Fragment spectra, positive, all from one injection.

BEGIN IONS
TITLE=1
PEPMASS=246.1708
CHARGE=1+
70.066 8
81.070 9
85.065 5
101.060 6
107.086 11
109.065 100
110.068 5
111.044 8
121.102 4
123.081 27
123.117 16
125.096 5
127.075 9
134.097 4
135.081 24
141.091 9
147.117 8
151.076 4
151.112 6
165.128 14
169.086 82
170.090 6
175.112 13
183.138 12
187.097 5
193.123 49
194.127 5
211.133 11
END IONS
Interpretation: C12H24NO4+; most likely C12H20O4 as [M+NH4]+. No structure assigned. Confidence 0.98. Observed at 181 s.
Annotated peaks: 211.133 C12H19O3+ (loss of H2O + NH3) | 193.123 C12H17O2+ (loss of 2 H2O + NH3) | 187.097 C9H15O4+ (loss of C3H9N) | 183.138 C11H19O2+ (loss of CH5NO2) | 175.112 C12H15O+ (loss of H9NO3) | 169.086 C9H13O3+ (loss of C3H11NO) | 165.128 C11H17O+ (loss of CH7NO3) | 151.112 C10H15O+ (loss of C2H9NO3) | 151.076 C9H11O2+ (loss of C3H13NO2) | 147.117 C11H15+ (loss of CH9NO4) | 141.091 C8H13O2+ (loss of C4H11NO2) | 135.081 C9H11O+ (loss of C3H13NO3) | 127.075 C7H11O2+ (loss of C5H13NO2) | 125.096 C8H13O+ (loss of C4H11NO3) | 123.117 C9H15+ (loss of C3H9NO4) | 123.081 C8H11O+ (loss of C4H13NO3) | 121.102 C9H13+ (loss of C3H11NO4) | 111.044 C6H7O2+ (loss of C6H17NO2) | 109.065 C7H9O+ (loss of C5H15NO3) | 107.086 C8H11+ (loss of C4H13NO4) | 101.060 C5H9O2+ (loss of C7H15NO2) | 85.065 C5H9O+ (loss of C7H15NO3) | 81.070 C6H9+ (loss of C6H15NO4)

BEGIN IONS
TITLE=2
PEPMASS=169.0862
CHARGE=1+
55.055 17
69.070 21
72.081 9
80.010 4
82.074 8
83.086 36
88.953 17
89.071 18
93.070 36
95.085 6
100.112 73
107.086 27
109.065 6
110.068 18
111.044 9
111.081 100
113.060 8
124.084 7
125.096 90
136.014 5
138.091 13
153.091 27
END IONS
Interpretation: The ion is C9H13O3+. Confidence 1.00. Observed at 181 s.
Annotated peaks: 125.096 C8H13O+ (loss of CO2) | 113.060 C6H9O2+ (loss of C3H4O) | 111.081 C7H11O+ (loss of C2H2O2) | 111.044 C6H7O2+ (loss of C3H6O) | 109.065 C7H9O+ (loss of C2H4O2) | 107.086 C8H11+ (loss of CH2O3) | 95.085 C7H11+ (loss of C2H2O3) | 93.070 C7H9+ (loss of C2H4O3) | 83.086 C6H11+ (loss of C3H2O3) | 69.070 C5H9+ (loss of C4H4O3) | 55.055 C4H7+ (loss of C5H6O3)

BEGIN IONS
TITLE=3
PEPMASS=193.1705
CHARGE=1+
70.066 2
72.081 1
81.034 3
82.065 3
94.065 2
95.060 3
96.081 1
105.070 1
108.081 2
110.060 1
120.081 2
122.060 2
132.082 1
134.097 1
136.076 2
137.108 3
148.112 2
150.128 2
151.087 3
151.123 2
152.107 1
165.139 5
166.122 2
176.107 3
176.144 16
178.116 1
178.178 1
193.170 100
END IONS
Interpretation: Ion formula probably C12H21N2+. Confidence 0.72. Observed at 181 s.
Annotated peaks: 193.170 C12H21N2+ precursor | 176.144 C12H18N+ (loss of NH3) | 165.139 C10H17N2+ (loss of C2H4) | 151.123 C9H15N2+ (loss of C3H6) | 150.128 C10H16N+ (loss of C2H5N) | 148.112 C10H14N+ (loss of C2H7N) | 137.108 C8H13N2+ (loss of C4H8) | 134.097 C9H12N+ (loss of C3H9N) | 120.081 C8H10N+ (loss of C4H11N) | 108.081 C7H10N+ (loss of C5H11N) | 105.070 C8H9+ (loss of C4H12N2) | 96.081 C6H10N+ (loss of C6H11N) | 95.060 C5H7N2+ (loss of C7H14) | 94.065 C6H8N+ (loss of C6H13N) | 82.065 C5H8N+ (loss of C7H13N) | 72.081 C4H10N+ (loss of C8H11N) | 70.066 C4H8N+ (loss of C8H13N)

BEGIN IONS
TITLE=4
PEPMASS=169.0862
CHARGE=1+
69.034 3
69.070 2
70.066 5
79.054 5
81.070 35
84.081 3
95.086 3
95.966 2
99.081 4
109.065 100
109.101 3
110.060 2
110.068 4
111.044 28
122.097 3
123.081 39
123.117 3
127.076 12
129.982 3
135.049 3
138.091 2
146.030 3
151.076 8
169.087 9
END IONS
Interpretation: The ion is C9H13O3+. Confidence 1.00. Observed at 182 s.
Annotated peaks: 169.087 C9H13O3+ precursor | 151.076 C9H11O2+ (loss of H2O) | 127.076 C7H11O2+ (loss of C2H2O) | 123.081 C8H11O+ (loss of CH2O2) | 111.044 C6H7O2+ (loss of C3H6O) | 109.065 C7H9O+ (loss of C2H4O2) | 99.081 C6H11O+ (loss of C3H2O2) | 81.070 C6H9+ (loss of C3H4O3) | 79.054 C6H7+ (loss of C3H6O3)

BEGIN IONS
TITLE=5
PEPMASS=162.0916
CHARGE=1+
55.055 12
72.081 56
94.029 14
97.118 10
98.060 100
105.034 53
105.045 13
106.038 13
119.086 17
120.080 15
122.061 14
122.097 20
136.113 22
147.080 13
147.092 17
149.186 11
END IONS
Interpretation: The ion is C10H12NO+. Confidence 0.97. Observed at 183 s.
Annotated peaks: 122.061 C7H8NO+ (loss of C3H4) | 120.080 C8H10N+ (loss of C2H2O) | 119.086 C9H11+ (loss of HNCO) | 105.034 C7H5O+ (loss of C3H7N) | 98.060 C5H8NO+ (loss of C5H4) | 94.029 C5H4NO+ (loss of C5H8) | 55.055 C4H7+ (loss of C6H5NO)

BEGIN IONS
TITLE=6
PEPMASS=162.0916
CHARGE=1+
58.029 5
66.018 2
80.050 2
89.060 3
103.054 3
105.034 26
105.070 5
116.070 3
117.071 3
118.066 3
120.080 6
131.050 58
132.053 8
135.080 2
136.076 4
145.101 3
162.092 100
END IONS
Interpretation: The ion is C10H12NO+. Confidence 1.00. Observed at 183 s.
Annotated peaks: 162.092 C10H12NO+ precursor | 136.076 C8H10NO+ (loss of C2H2) | 135.080 C9H11O+ (loss of HCN) | 131.050 C9H7O+ (loss of CH5N) | 120.080 C8H10N+ (loss of C2H2O) | 118.066 C8H8N+ (loss of C2H4O) | 117.071 C9H9+ (loss of CH3NO) | 105.070 C8H9+ (loss of C2H3NO) | 105.034 C7H5O+ (loss of C3H7N) | 103.054 C8H7+ (loss of C2H5NO) | 58.029 C2H4NO+ (loss of C8H8)

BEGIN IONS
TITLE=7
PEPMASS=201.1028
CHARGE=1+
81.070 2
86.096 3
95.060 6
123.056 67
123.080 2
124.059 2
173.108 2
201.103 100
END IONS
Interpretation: C12H13N2O+; most likely C12H12N2O as [M+H]+. No structure assigned. Confidence 0.97. Observed at 184 s.
Annotated peaks: 201.103 C12H13N2O+ precursor | 123.056 C6H7N2O+ (loss of C6H6) | 95.060 C5H7N2+ (loss of C7H6O)
Chance of each structure for C12H12N2O [M+H]+: 3-benzyl-5-methyl-1H-pyrazin-2-one, Cc1c[nH]c(=O)c(Cc2ccccc2)n1: 0.19 | Cc1cnc(Cc2ccccc2)c(=O)[nH]1 (in silico): 0.04 | none of these: 0.77

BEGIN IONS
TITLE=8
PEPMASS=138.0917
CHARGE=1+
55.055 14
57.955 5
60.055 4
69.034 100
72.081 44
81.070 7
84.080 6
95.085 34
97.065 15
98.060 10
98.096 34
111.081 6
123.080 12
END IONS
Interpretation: The ion is C8H12NO+. Confidence 0.96. Observed at 184 s.
Annotated peaks: 111.081 C7H11O+ (loss of HCN) | 98.060 C5H8NO+ (loss of C3H4) | 97.065 C6H9O+ (loss of C2H3N) | 95.085 C7H11+ (loss of HNCO) | 84.080 C5H10N+ (loss of C3H2O) | 81.070 C6H9+ (loss of C2H3NO) | 72.081 C4H10N+ (loss of C4H2O) | 69.034 C4H5O+ (loss of C4H7N) | 55.055 C4H7+ (loss of C4H5NO)

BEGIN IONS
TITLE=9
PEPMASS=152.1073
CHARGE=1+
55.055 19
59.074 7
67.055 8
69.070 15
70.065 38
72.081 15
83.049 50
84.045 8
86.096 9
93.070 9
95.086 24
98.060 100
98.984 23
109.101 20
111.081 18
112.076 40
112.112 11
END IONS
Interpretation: The ion is C9H14NO+. Confidence 0.96. Observed at 184 s.
Annotated peaks: 112.076 C6H10NO+ (loss of C3H4) | 111.081 C7H11O+ (loss of C2H3N) | 109.101 C8H13+ (loss of HNCO) | 98.060 C5H8NO+ (loss of C4H6) | 95.086 C7H11+ (loss of C2H3NO) | 93.070 C7H9+ (loss of C2H5NO) | 86.096 C5H12N+ (loss of C4H2O) | 84.045 C4H6NO+ (loss of C5H8) | 83.049 C5H7O+ (loss of C4H7N) | 72.081 C4H10N+ (loss of C5H4O) | 70.065 C4H8N+ (loss of C5H6O) | 69.070 C5H9+ (loss of C4H5NO) | 67.055 C5H7+ (loss of C4H7NO) | 55.055 C4H7+ (loss of C5H7NO)

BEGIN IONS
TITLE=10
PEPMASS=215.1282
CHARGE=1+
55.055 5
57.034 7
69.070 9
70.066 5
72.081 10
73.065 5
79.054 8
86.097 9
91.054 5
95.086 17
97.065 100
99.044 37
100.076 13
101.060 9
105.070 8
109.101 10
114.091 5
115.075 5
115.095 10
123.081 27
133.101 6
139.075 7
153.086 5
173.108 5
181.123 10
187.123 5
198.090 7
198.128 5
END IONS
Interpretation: C11H19O4+; most likely C11H18O4 as [M+H]+. No structure assigned. Confidence 0.95. Observed at 185 s.
Annotated peaks: 139.075 C8H11O2+ (loss of C3H8O2) | 133.101 C10H13+ (loss of CH6O4) | 123.081 C8H11O+ (loss of C3H8O3) | 115.075 C6H11O2+ (loss of C5H8O2) | 109.101 C8H13+ (loss of C3H6O4) | 105.070 C8H9+ (loss of C3H10O4) | 101.060 C5H9O2+ (loss of C6H10O2) | 99.044 C5H7O2+ (loss of C6H12O2) | 97.065 C6H9O+ (loss of C5H10O3) | 95.086 C7H11+ (loss of C4H8O4) | 91.054 C7H7+ (loss of C4H12O4) | 79.054 C6H7+ (loss of C5H12O4) | 73.065 C4H9O+ (loss of C7H10O3) | 69.070 C5H9+ (loss of C6H10O4) | 57.034 C3H5O+ (loss of C8H14O3) | 55.055 C4H7+ (loss of C7H12O4)

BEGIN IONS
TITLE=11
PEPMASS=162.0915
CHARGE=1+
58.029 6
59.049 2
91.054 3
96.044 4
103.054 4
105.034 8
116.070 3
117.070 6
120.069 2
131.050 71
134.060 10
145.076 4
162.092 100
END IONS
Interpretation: The ion is C10H12NO+. Confidence 1.00. Observed at 185 s.
Annotated peaks: 162.092 C10H12NO+ precursor | 134.060 C8H8NO+ (loss of C2H4) | 131.050 C9H7O+ (loss of CH5N) | 117.070 C9H9+ (loss of CH3NO) | 105.034 C7H5O+ (loss of C3H7N) | 103.054 C8H7+ (loss of C2H5NO) | 96.044 C5H6NO+ (loss of C5H6) | 91.054 C7H7+ (loss of C3H5NO) | 58.029 C2H4NO+ (loss of C8H8)

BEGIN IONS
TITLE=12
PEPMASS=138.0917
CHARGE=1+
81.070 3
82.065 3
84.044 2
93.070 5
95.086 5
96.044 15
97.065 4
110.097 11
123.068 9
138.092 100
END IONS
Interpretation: The ion is C8H12NO+. Confidence 0.98. Observed at 186 s.
Annotated peaks: 138.092 C8H12NO+ precursor | 123.068 C7H9NO+• | 110.097 C7H12N+ (loss of CO) | 97.065 C6H9O+ (loss of C2H3N) | 96.044 C5H6NO+ (loss of C3H6) | 95.086 C7H11+ (loss of HNCO) | 93.070 C7H9+ (loss of CH3NO) | 84.044 C4H6NO+ (loss of C4H6) | 82.065 C5H8N+ (loss of C3H4O) | 81.070 C6H9+ (loss of C2H3NO)

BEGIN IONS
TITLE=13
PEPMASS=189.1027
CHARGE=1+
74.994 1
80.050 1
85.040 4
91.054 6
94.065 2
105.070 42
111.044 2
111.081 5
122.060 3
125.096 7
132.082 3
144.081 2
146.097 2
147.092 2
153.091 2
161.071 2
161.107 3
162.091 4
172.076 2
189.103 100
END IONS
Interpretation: The ion is C11H13N2O+. Confidence 0.96. Observed at 187 s.
Annotated peaks: 189.103 C11H13N2O+ precursor | 172.076 C11H10NO+ (loss of NH3) | 162.091 C10H12NO+ (loss of HCN) | 161.107 C10H13N2+ (loss of CO) | 161.071 C9H9N2O+ (loss of C2H4) | 147.092 C9H11N2+ (loss of C2H2O) | 146.097 C10H12N+ (loss of HNCO) | 144.081 C10H10N+ (loss of CH3NO) | 132.082 C9H10N+ (loss of C2H3NO) | 122.060 C7H8NO+ (loss of C4H5N) | 111.081 C7H11O+ (loss of C4H2N2) | 105.070 C8H9+ (loss of C3H4N2O) | 94.065 C6H8N+ (loss of C5H5NO) | 91.054 C7H7+ (loss of C4H6N2O) | 85.040 C3H5N2O+ (loss of C8H8)

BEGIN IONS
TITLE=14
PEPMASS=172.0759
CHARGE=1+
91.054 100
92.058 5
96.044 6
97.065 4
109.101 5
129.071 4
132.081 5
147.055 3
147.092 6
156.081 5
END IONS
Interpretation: The ion is C11H10NO+. Confidence 0.99. Observed at 187 s.
Annotated peaks: 96.044 C5H6NO+ (loss of C6H4) | 91.054 C7H7+ (loss of C4H3NO)

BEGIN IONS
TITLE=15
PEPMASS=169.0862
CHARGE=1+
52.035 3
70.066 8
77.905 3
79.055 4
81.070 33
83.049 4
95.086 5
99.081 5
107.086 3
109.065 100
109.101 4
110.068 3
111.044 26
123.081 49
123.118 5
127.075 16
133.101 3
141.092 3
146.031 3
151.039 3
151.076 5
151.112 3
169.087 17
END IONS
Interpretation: The ion is C9H13O3+. Confidence 1.00. Observed at 188 s.
Annotated peaks: 169.087 C9H13O3+ precursor | 151.076 C9H11O2+ (loss of H2O) | 127.075 C7H11O2+ (loss of C2H2O) | 123.081 C8H11O+ (loss of CH2O2) | 111.044 C6H7O2+ (loss of C3H6O) | 109.065 C7H9O+ (loss of C2H4O2) | 99.081 C6H11O+ (loss of C3H2O2) | 95.086 C7H11+ (loss of C2H2O3) | 83.049 C5H7O+ (loss of C4H6O2) | 81.070 C6H9+ (loss of C3H4O3)

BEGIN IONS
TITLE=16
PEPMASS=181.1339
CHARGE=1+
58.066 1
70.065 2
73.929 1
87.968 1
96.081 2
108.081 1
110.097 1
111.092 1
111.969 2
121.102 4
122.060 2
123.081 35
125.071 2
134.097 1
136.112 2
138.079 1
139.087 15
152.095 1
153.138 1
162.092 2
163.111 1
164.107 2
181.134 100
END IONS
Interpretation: The ion is C10H17N2O+. Confidence 1.00. Observed at 188 s.
Annotated peaks: 181.134 C10H17N2O+ precursor | 164.107 C10H14NO+ (loss of NH3) | 139.087 C7H11N2O+ (loss of C3H6) | 136.112 C9H14N+ (loss of CH3NO) | 125.071 C6H9N2O+ (loss of C4H8) | 123.081 C8H11O+ (loss of C2H6N2) | 122.060 C7H8NO+ (loss of C3H9N) | 121.102 C9H13+ (loss of CH4N2O) | 108.081 C7H10N+ (loss of C3H7NO) | 96.081 C6H10N+ (loss of C4H7NO) | 70.065 C4H8N+ (loss of C6H9NO)

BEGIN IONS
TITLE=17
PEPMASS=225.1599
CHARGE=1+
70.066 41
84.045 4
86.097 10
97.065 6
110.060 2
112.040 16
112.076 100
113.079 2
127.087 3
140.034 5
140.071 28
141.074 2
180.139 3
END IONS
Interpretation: The ion is C12H21N2O2+. Confidence 0.99. Observed at 188 s.
Annotated peaks: 140.071 C7H10NO2+ (loss of C5H11N) | 112.076 C6H10NO+ (loss of C6H11NO) | 112.040 C5H6NO2+ (loss of C7H15N) | 97.065 C6H9O+ (loss of C6H12N2O) | 86.097 C5H12N+ (loss of C7H9NO2) | 84.045 C4H6NO+ (loss of C8H15NO) | 70.066 C4H8N+ (loss of C8H13NO2)

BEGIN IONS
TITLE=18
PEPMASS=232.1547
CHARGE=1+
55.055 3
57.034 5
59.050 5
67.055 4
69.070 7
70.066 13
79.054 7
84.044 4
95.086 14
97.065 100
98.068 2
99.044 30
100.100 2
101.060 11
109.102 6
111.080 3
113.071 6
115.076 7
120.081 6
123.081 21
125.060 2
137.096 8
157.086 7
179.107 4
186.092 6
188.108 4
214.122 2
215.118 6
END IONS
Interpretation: C11H22NO4+; most likely C11H18O4 as [M+NH4]+. No structure assigned. Confidence 0.93. Observed at 188 s.
Annotated peaks: 179.107 C11H15O2+ (loss of 2 H2O + NH3) | 157.086 C8H13O3+ (loss of C3H9NO) | 137.096 C9H13O+ (loss of C2H9NO3) | 123.081 C8H11O+ (loss of C3H11NO3) | 115.076 C6H11O2+ (loss of C5H11NO2) | 109.102 C8H13+ (loss of C3H9NO4) | 101.060 C5H9O2+ (loss of C6H13NO2) | 99.044 C5H7O2+ (loss of C6H15NO2) | 97.065 C6H9O+ (loss of C5H13NO3) | 95.086 C7H11+ (loss of C4H11NO4) | 79.054 C6H7+ (loss of C5H15NO4) | 69.070 C5H9+ (loss of C6H13NO4) | 59.050 C3H7O+ (loss of C8H15NO3) | 57.034 C3H5O+ (loss of C8H17NO3)

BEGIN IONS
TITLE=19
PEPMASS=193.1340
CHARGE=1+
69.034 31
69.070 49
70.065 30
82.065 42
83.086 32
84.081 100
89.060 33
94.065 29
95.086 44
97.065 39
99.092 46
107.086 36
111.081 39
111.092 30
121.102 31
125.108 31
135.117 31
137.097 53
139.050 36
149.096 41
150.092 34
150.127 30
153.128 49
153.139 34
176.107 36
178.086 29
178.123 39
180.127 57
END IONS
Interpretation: C11H17N2O+; most likely C11H16N2O as [M+H]+. No structure assigned. Confidence 0.75. Observed at 189 s.
Annotated peaks: 180.127 C10H16N2O+• | 176.107 C11H14NO+ (loss of NH3) | 153.128 C10H17O+ (loss of CN2) | 150.127 C10H16N+ (loss of HNCO) | 150.092 C9H12NO+ (loss of C2H5N) | 149.096 C10H13O+ (loss of CH4N2) | 137.097 C9H13O+ (loss of C2H4N2) | 135.117 C10H15+ (loss of CH2N2O) | 125.108 C7H13N2+ (loss of C4H4O) | 121.102 C9H13+ (loss of C2H4N2O) | 111.092 C6H11N2+ (loss of C5H6O) | 111.081 C7H11O+ (loss of C4H6N2) | 107.086 C8H11+ (loss of C3H6N2O) | 99.092 C5H11N2+ (loss of C6H6O) | 97.065 C6H9O+ (loss of C5H8N2) | 95.086 C7H11+ (loss of C4H6N2O) | 94.065 C6H8N+ (loss of C5H9NO) | 84.081 C5H10N+ (loss of C6H7NO) | 83.086 C6H11+ (loss of C5H6N2O) | 82.065 C5H8N+ (loss of C6H9NO) | 70.065 C4H8N+ (loss of C7H9NO) | 69.070 C5H9+ (loss of C6H8N2O) | 69.034 C4H5O+ (loss of C7H12N2)
Chance of each structure for C11H16N2O [M+H]+: Pozanicline, Cc1ncccc1OCC1CCCN1: 0.19 | none of these: 0.81

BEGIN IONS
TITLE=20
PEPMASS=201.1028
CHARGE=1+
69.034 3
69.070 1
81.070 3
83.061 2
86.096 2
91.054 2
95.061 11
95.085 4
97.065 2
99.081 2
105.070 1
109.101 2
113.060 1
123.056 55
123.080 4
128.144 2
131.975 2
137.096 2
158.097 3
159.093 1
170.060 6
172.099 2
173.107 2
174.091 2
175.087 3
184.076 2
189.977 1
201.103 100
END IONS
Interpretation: The ion is C12H13N2O+. Confidence 0.96. Observed at 189 s.
Annotated peaks: 201.103 C12H13N2O+ precursor | 184.076 C12H10NO+ (loss of NH3) | 175.087 C10H11N2O+ (loss of C2H2) | 170.060 C11H8NO+ (loss of CH5N) | 158.097 C11H12N+ (loss of HNCO) | 123.080 C8H11O+ (loss of C4H2N2) | 123.056 C6H7N2O+ (loss of C6H6) | 95.061 C5H7N2+ (loss of C7H6O) | 81.070 C6H9+ (loss of C6H4N2O) | 69.034 C4H5O+ (loss of C8H8N2)

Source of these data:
Organism: Homo sapiens
MS platform: Q Exactive
Run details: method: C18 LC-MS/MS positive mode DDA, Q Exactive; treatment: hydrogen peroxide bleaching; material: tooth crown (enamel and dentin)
Title: phase 3 300 human teeth samples
Keywords: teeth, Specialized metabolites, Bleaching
